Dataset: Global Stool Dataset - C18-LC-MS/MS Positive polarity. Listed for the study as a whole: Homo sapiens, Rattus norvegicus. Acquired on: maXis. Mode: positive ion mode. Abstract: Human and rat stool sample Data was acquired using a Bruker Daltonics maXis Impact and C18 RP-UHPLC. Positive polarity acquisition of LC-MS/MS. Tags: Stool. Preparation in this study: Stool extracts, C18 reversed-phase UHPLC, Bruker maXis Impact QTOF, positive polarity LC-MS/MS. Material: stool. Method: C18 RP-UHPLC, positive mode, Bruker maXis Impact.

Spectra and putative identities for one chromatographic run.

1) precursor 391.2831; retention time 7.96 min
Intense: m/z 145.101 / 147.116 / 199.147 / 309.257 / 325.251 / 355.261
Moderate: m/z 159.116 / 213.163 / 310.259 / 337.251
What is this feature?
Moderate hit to 12-Ketolithocholic acid, CC(CCC(=O)O)C1CCC2C3CCC4CC(O)CCC4(C)C3CC(=O)C12C; C24H38O4 as [M+H]+. The formula is firmer than the structure.
Fragment ions: 355.261: C24H35O2+ (2 H2O lost) | 337.251: C24H33O+ (3 H2O lost) | 309.257: C23H33+ (CH6O4 lost) | 213.163: C16H21+ (C8H18O4 lost) | 199.147: C15H19+ (C9H20O4 lost) | 159.116: C12H15+ | 147.116: C11H15+ | 145.101: C11H13+

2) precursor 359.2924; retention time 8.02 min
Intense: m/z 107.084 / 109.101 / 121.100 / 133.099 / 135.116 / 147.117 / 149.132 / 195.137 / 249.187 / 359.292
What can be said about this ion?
The ion is C24H39O2+. Likely class: Steroids and steroid derivatives.
Fragment ions: 359.292: precursor | 195.137: C12H19O2+ (C12H20 lost) | 149.132: C11H17+ | 147.117: C11H15+ | 135.116: C10H15+ | 133.099: C10H13+ | 121.100: C9H13+ | 109.101: C8H13+ | 107.084: C8H11+

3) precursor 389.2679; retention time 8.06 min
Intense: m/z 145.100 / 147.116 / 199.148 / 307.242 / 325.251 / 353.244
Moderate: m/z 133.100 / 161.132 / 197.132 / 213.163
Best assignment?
The ion is C24H37O4+. Likely class: Steroids and steroid derivatives.
Fragment ions: 353.244: C24H33O2+ (2 H2O lost) | 325.251: C23H33O+ (CH2O2 + H2O lost) | 307.242: C23H31+ (CH6O4 lost) | 213.163: C16H21+ (C8H16O4 lost) | 199.148: C15H19+ (C9H18O4 lost) | 197.132: C15H17+ (C9H20O4 lost) | 161.132: C12H17+ | 147.116: C11H15+ | 145.100: C11H13+ | 133.100: C10H13+

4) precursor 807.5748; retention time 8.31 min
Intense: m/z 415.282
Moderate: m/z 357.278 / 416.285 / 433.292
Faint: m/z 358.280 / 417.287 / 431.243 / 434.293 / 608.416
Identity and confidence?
The ion is C48H80NaO8+. Likely class: Steroids and steroid derivatives.

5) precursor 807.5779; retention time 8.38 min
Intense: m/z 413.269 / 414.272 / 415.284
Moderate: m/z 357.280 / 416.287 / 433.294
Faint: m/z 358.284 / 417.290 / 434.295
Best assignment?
The ion is C48H80NaO8+. Likely class: Steroids and steroid derivatives.
Fragment ions: 413.269: C26H37O4+ | 357.280: C24H37O2+

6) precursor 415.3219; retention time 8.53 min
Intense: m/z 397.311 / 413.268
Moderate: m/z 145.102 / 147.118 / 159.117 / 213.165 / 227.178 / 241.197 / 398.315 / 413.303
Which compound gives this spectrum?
The ion is C27H43O3+. Likely class: Steroids and steroid derivatives.
Fragment ions: 397.311: C27H41O2+ (H2O lost) | 227.178: C17H23+ (C10H20O3 lost) | 213.165: C16H21+ | 159.117: C12H15+ | 147.118: C11H15+ | 145.102: C11H13+

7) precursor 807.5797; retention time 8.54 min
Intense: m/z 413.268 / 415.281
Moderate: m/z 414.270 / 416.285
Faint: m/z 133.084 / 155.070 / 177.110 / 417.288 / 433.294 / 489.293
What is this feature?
The ion is C48H80NaO8+.

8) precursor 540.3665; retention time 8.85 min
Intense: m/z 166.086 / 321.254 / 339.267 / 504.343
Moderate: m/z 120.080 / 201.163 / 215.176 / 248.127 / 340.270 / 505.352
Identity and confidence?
Tentative: Phe-DCA (C33H49NO5, [M+H]+), CC(CCC(=O)NC(Cc1ccccc1)C(=O)O)C1CCC2C3CCC4CC(O)CCC4(C)C3CC(O)C12C, or a close isomer. The spectrum does not separate it from Phenylalanine conjugated chenodeoxycholic acid (CC(CCC(=O)NC(Cc1ccccc1)C(=O)O)C1CCC2C3C(O)CC4CC(O)CCC4(C)C3CCC12C).
Fragment ions: 339.267: C24H35O+ | 321.254: C24H33+ | 248.127: C14H18NO3+ | 201.163: C15H21+ | 166.086: C9H12NO2+ | 120.080: C8H10N+

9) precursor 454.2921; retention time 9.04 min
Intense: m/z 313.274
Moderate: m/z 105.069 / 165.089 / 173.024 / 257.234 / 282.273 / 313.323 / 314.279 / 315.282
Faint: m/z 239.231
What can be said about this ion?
lysophosphatidylethanolamine; LPE 16:0; C21H44NO7P; [M+H]+.
Fragment ions: 313.274: C19H37O3+ (C2H8NO4P lost) | 165.089: C10H13O2+ | 105.069: C8H9+

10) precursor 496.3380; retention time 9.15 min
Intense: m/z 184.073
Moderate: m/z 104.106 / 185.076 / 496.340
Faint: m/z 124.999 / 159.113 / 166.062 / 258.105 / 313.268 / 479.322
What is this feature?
lysophosphatidylcholine; LPC 16:0; C24H50NO7P; [M+H]+. The spectrum gives chain length, not branching or attachment site.
Fragment ions: 496.340: precursor | 184.073: C5H15NO4P+ | 166.062: C5H13NO3P+ | 124.999: C2H6O4P+ | 104.106: C5H14NO+

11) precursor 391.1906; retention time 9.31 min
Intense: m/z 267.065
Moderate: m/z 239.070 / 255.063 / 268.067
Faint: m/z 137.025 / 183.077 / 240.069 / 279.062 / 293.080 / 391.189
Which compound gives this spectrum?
Formula C25H26O4, ion [M+H]+. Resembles 3-[3-[(2E)-3,7-dimethylocta-2,6-dienyl]-4-hydroxyphenyl]-7-hydroxychromen-4-one (CC(C)=CCCC(C)=CCc1cc(-c2coc3cc(O)ccc3c2=O)ccc1O) but not peak for peak; possibly an isomer. Class: Phenylpropanoids and polyketides / Isoflavonoids.
Fragment ions: 391.189: precursor | 293.080: C18H13O4+ (C7H14 lost) | 279.062: C17H11O4+ (C8H16 lost) | 267.065: C16H11O4+ (C9H16 lost) | 255.063: C15H11O4+ (C10H16 lost) | 239.070: C15H11O3+ (C10H16O lost)

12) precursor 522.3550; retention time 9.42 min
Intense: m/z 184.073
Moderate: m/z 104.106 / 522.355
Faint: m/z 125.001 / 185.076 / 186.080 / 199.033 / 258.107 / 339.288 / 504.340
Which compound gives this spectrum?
lysophosphatidylcholine; LPC 18:1; C26H52NO7P; [M+H]+.
Fragment ions: 522.355: precursor | 504.340: C26H51NO6P+ (H2O lost) | 339.288: C21H39O3+ (C5H14NO4P lost) | 104.106: C5H14NO+

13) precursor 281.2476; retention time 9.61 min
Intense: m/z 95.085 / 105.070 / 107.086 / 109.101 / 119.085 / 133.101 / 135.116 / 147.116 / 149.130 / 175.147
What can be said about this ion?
The ion is C18H33O2+.
Fragment ions: 147.116: C11H15+ (C7H18O2 lost) | 135.116: C10H15+ (C8H18O2 lost) | 133.101: C10H13+ (C8H20O2 lost) | 119.085: C9H11+ (C9H22O2 lost) | 109.101: C8H13+ (C10H20O2 lost) | 107.086: C8H11+ (C10H22O2 lost) | 105.070: C8H9+ (C10H24O2 lost) | 95.085: C7H11+ (C11H22O2 lost)

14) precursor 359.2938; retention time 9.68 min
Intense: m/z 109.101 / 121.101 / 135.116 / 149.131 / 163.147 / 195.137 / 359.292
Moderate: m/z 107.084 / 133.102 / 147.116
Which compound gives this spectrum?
Lithocholic acid, C24H40O3, [M+H-H2O]+, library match (level 2). SMILES CC(CCC(=O)O)C1CCC2C3CCC4CC(O)CCC4(C)C3CCC12C. Belongs to Lipids and lipid-like molecules / Steroids and steroid derivatives.
Fragment ions: 359.292: precursor | 195.137: C12H19O2+ (C12H20 lost) | 163.147: C12H19+ (C12H20O2 lost) | 149.131: C11H17+ | 147.116: C11H15+ | 135.116: C10H15+ | 133.102: C10H13+ | 121.101: C9H13+ | 109.101: C8H13+ | 107.084: C8H11+

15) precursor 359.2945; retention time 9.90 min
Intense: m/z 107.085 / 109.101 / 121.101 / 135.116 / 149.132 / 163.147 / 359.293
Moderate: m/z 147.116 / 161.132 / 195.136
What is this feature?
The ion is C24H39O2+. May be an in-source fragment.
Fragment ions: 359.293: precursor | 195.136: C12H19O2+ (C12H20 lost) | 163.147: C12H19+ (C12H20O2 lost) | 161.132: C12H17+ (C12H22O2 lost) | 149.132: C11H17+ | 147.116: C11H15+ | 135.116: C10H15+ | 121.101: C9H13+ | 109.101: C8H13+ | 107.085: C8H11+

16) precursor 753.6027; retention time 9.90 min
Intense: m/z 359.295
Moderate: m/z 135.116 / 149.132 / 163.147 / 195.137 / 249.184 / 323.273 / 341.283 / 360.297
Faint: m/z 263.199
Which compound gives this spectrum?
The ion is C48H81O6+. Likely class: Steroids and steroid derivatives.
Fragment ions: 359.295: C24H39O2+ | 341.283: C24H37O+ | 323.273: C24H35+ | 263.199: C17H27O2+ | 249.184: C16H25O2+ | 195.137: C12H19O2+ | 163.147: C12H19+ | 149.132: C11H17+ | 135.116: C10H15+

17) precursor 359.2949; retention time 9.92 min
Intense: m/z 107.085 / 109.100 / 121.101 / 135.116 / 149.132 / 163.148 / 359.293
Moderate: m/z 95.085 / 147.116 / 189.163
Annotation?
The ion is C24H39O2+. Likely class: Steroids and steroid derivatives. May be an in-source fragment.
Fragment ions: 359.293: precursor | 189.163: C14H21+ (C10H18O2 lost) | 163.148: C12H19+ (C12H20O2 lost) | 149.132: C11H17+ | 147.116: C11H15+ | 135.116: C10H15+ | 121.101: C9H13+ | 109.100: C8H13+ | 107.085: C8H11+ | 95.085: C7H11+

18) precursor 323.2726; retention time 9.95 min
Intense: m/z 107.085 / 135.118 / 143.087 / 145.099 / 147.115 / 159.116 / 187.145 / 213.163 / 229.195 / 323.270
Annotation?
The ion is C24H35+.
Fragment ions: 323.270: precursor | 229.195: C17H25+ (C7H10 lost) | 213.163: C16H21+ (C8H14 lost) | 159.116: C12H15+ (C12H20 lost) | 147.115: C11H15+ (C13H20 lost) | 135.118: C10H15+ (C14H20 lost) | 107.085: C8H11+

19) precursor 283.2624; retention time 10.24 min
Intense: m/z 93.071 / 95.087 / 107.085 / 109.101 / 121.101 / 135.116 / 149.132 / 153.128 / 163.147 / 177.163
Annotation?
C18H35O2+; most likely C18H34O2 as [M+H]+. No structure assigned.
Fragment ions: 153.128: C10H17O+ (C8H18O lost) | 149.132: C11H17+ (C7H18O2 lost) | 135.116: C10H15+ (C8H20O2 lost) | 121.101: C9H13+ (C9H22O2 lost) | 109.101: C8H13+ (C10H22O2 lost) | 107.085: C8H11+ (C10H24O2 lost) | 95.087: C7H11+ (C11H24O2 lost) | 93.071: C7H9+ (C11H26O2 lost)

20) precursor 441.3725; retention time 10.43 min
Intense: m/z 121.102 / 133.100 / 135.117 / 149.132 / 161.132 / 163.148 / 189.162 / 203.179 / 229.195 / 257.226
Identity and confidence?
Neutral formula C30H48O2 ([M+H]+); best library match Soyaspongenol C, SMILES CC1(C)C=CC2(C)CCC3(C)C(=CCC4C5(C)CCC(O)C(C)(CO)C5CCC43C)C2C1.
Fragment ions: 257.226: C19H29+ (C11H20O2 lost) | 229.195: C17H25+ | 203.179: C15H23+ | 189.162: C14H21+ | 163.148: C12H19+ | 161.132: C12H17+ | 149.132: C11H17+ | 135.117: C10H15+ | 133.100: C10H13+ | 121.102: C9H13+

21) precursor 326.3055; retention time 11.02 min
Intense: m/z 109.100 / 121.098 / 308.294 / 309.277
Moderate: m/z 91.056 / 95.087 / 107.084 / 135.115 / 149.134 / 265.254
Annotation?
The ion is C20H40NO2+.
Fragment ions: 309.277: C20H37O2+ (NH3 lost) | 308.294: C20H38NO+ (H2O lost) | 265.254: C18H33O+ (C2H7NO lost) | 135.115: C10H15+ (C10H25NO2 lost) | 109.100: C8H13+ | 107.084: C8H11+

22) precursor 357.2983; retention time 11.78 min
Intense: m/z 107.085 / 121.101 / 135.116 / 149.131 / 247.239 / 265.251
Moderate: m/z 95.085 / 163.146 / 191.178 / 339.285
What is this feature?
C21H40O4, [M+H]+: MG 18:1 or an isomer (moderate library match).
Fragment ions: 339.285: C21H39O3+ (H2O lost) | 265.251: C18H33O+ (C3H8O3 lost) | 247.239: C18H31+ (C3H10O4 lost) | 191.178: C14H23+ (C7H18O4 lost) | 163.146: C12H19+ (C9H22O4 lost) | 149.131: C11H17+ | 135.116: C10H15+ | 121.101: C9H13+ | 107.085: C8H11+ | 95.085: C7H11+

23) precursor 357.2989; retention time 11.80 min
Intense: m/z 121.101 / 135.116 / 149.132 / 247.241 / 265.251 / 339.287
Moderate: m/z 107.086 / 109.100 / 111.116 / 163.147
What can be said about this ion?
Tentative: MG 18:1 (C21H40O4, [M+H]+). The chain is known only by its carbons and double bonds.
Fragment ions: 339.287: C21H39O3+ (H2O lost) | 265.251: C18H33O+ (C3H8O3 lost) | 247.241: C18H31+ (C3H10O4 lost) | 163.147: C12H19+ (C9H22O4 lost) | 149.132: C11H17+ | 135.116: C10H15+ | 121.101: C9H13+ | 111.116: C8H15+ | 109.100: C8H13+ | 107.086: C8H11+

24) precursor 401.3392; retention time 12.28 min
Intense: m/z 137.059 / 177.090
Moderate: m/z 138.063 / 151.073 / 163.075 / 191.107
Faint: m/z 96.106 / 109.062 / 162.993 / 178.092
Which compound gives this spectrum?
The ion is C27H45O2+. Likely class: Prenol lipids.
Ranked candidates for C27H44O2 [M+H]+: CC(=CCCC1(C)CCc2cc(O)cc(C)c2O1)CCCC(C)CCCC(C)C: 0.30 | not listed: 0.70
Fragment ions: 191.107: C12H15O2+ | 177.090: C11H13O2+ | 163.075: C10H11O2+ | 151.073: C9H11O2+ | 137.059: C8H9O2+

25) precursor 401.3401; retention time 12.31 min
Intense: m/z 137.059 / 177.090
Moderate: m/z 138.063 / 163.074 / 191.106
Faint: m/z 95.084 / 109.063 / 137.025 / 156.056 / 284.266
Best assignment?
The ion is C27H45O2+. Likely class: Prenol lipids.
Ranked candidates for C27H44O2 [M+H]+: CC(=CCCC1(C)CCc2cc(O)cc(C)c2O1)CCCC(C)CCCC(C)C: 0.30 | not listed: 0.70
Fragment ions: 191.106: C12H15O2+ | 177.090: C11H13O2+ | 163.074: C10H11O2+ | 137.059: C8H9O2+ | 109.063: C7H9O+ | 95.084: C7H11+

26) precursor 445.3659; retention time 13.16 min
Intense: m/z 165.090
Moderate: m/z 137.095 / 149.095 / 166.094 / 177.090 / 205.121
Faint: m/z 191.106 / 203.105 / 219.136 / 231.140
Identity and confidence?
The ion is C29H49O3+. Likely class: Prenol lipids.
Ranked candidates for C29H48O3 [M+H]+: Cc1c(C)c2c(c(C)c1O)CC(=O)C(C)(CCCC(C)CCCC(C)CCCC(C)C)O2: 0.07 | Cc1c(C)c2c(c(C)c1O)CCC(C)(CCCC(C)CCCC(C)CCCC(C)C=O)O2 (in silico): 0.05 | not listed: 0.88
Fragment ions: 219.136: C14H19O2+ | 205.121: C13H17O2+ | 203.105: C13H15O2+ | 191.106: C12H15O2+ | 177.090: C11H13O2+ | 165.090: C10H13O2+ | 149.095: C10H13O+ | 137.095: C9H13O+
